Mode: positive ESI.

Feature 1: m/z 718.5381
{"x": [577.519,578.523,233.172,551.501,579.526,552.508,137.100,265.251,339.286,394.015,269.150,313.271,165.157,552.630,117.086,169.033,553.507,395.020,451.307,296.296,282.271,583.746,537.484,411.093], "h": [999,363,316,177,119,81,62,36,34,33,32,32,30,28,26,25,24,23,22,22,21,21,20,20], "annotation": ["C37H69O4+","","","C35H67O4+","","","","","","","","","","","","","","","","","","","",""]}
Ion formula C39H77NO8P+; adduct and structure open. (p = 1.00). It comes off at 14.3 min.

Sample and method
Species: Aspergillus oryzae
Mass spectrometer: impact II
Study design: Aspergillus oryzae RIB40 was cultured in three different media (YPD, AF6 and EG:JM) and profiled by LC-MS/MS. The design allows comparison of metabolite profiles across growth media.
Strain: RIB40
Medium: AF6
Dataset: Aspergillus oryzae RIB40 in different media
Tags: Aspergillus oryzae RIB40, Aspergillus
